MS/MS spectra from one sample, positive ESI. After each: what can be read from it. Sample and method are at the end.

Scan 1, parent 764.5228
strong (>30%): 184.073 [C5H15NO4P+] 288.922 623.506 [C41H67O4+ (C2H8NO4P lost)]
medium (5-30%): 81.070 [C6H9+] 86.097 [C5H12N+] 90.977 91.055 [C7H7+] 93.070 [C7H9+] 95.086 [C7H11+] 105.070 [C8H9+] 109.101 [C8H13+] 121.102 [C9H13+] 158.964 220.935 226.952 339.289 [C21H39O3+] 447.351 465.440
The ion is C43H75NO8P+. (p = 1.00). Elutes at 784 s.

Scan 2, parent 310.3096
strong (>30%): 310.310 [C20H40NO+ (precursor)]
medium (5-30%): 81.070 [C6H9+] 83.086 [C6H11+] 95.085 [C7H11+] 97.101 [C7H13+] 99.975 111.117 [C8H15+ (C12H25NO lost)] 275.274 [C20H35+ (H2O + NH3 lost)] 293.282
weak (<5%): 113.049 118.088
The ion is C20H40NO+. (p = 1.00). Elutes at 703 s.

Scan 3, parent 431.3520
strong (>30%): 151.076 [C9H11O2+] 167.070 [C9H11O3+] 431.353 [C28H47O3+ (precursor)]
medium (5-30%): 95.086 [C7H11+] 165.055 [C9H9O3+] 165.091 [C10H13O2+] 189.091 [C12H13O2+] 193.086 [C11H13O3+] 203.107 [C13H15O2+] 207.101 [C12H15O3+]
weak (<5%): 81.070 [C6H9+] 83.086 [C6H11+] 85.101 [C6H13+] 97.101 [C7H13+] 109.101 137.060 177.092 [C11H13O2+] 179.071 [C10H11O3+]
The ion is C28H47O3+. (p = 0.99). Elutes at 683 s.

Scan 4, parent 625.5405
strong (>30%): 93.070 [C7H9+] 95.049 [C6H7O+] 121.065 [C8H9O+] 139.075 [C8H11O2+] 433.441 [C30H57O+ (C8H16O5 lost)] 451.452 [C30H59O2+ (C8H14O4 lost)]
medium (5-30%): 79.054 [C6H7+] 81.070 [C6H9+] 83.086 [C6H11+] 95.086 [C7H11+] 97.065 [C6H9O+] 97.101 [C7H13+] 109.101 [C8H13+] 113.060 [C6H9O2+] 121.101 [C9H13+] 157.086 [C8H13O3+] 415.429 447.349
Ion formula probably C38H73O6+. (p = 0.83). Elutes at 704 s.

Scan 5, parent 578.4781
strong (>30%): 82.065 [C5H8N+] 94.065 [C6H8N+] 95.049 [C6H7O+] 190.123 [C12H16NO+]
medium (5-30%): 81.070 [C6H9+] 91.054 [C7H7+] 108.081 [C7H10N+] 109.065 [C7H9O+] 117.070 [C9H9+] 133.101 [C10H13+] 145.102 [C11H13+] 147.081 [C10H11O+] 161.096 [C11H13O+] 162.128 [C11H16N+] 173.096 [C12H13O+] 191.107 [C12H15O2+] 193.159 [C13H21O+] 208.133 [C12H18NO2+]
Level 4: C35H64NO5+. Elutes at 760 s.

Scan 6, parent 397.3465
strong (>30%): 83.086 [C6H11+] 97.065 [C6H9O+] 109.065 [C7H9O+] 397.347 [C28H45O+ (precursor)]
medium (5-30%): 81.070 [C6H9+] 83.049 [C5H7O+] 109.101 [C8H13+] 125.133 [C9H17+]
weak (<5%): 79.055 95.085 [C7H11+] 123.081 135.117 149.133 185.130 214.222 214.766 253.193 271.206
Likely formula C28H44O ([M+H]+, ion C28H45O+). (p = 0.99). Elutes at 726 s.
Chance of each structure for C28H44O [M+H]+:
0.45 CC(C)C(C)C=CC(C)C1CCC2C3CCC4=CC(=O)CCC4(C)C3CCC12C
0.07 CCC(C=CCC1CCC2C3CCC4=CC(=O)CCC4(C)C3CCC12C)C(C)C
0.04 CC(C)=CCCC(C)(C)C1CCC2C3CCC4=CC(=O)CCC4(C)C3CCC21C
0.44 other

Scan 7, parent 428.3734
strong (>30%): 123.080 [C8H11O+] 151.075 [C9H11O2+] 169.086 [C9H13O3+] 187.097 [C9H15O4+]
medium (5-30%): 79.054 [C6H7+] 81.070 [C6H9+] 95.086 [C7H11+] 105.070 [C8H9+] 141.091 [C8H13O2+]
weak (<5%): 101.023 133.065 393.336 [C25H45O3+ (H2O + NH3 lost)] 411.346
The ion is C25H50NO4+. (p = 1.00). Elutes at 730 s.

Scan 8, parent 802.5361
strong (>30%): 86.097 [C5H12N+] 146.982 [C2H5NaO4P+] 184.073 619.470 743.462 [C41H69NaO8P+ (C3H9N lost)]
medium (5-30%): 81.070 [C6H9+] 91.054 [C7H7+] 95.086 [C7H11+] 125.000 226.952 313.275 [C19H37O3+] 802.533 [C44H78NNaO8P+ (precursor)]
weak (<5%): 79.054 83.086 93.070 109.101 131.086 [C10H11+] 487.221
Likely formula C44H78NO8P ([M+Na]+, ion C44H78NNaO8P+). (p = 0.92). Elutes at 783 s.

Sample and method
Source given for the study: environmental samples
MS platform: Q Exactive
Material: seawater dissolved organic matter
Method: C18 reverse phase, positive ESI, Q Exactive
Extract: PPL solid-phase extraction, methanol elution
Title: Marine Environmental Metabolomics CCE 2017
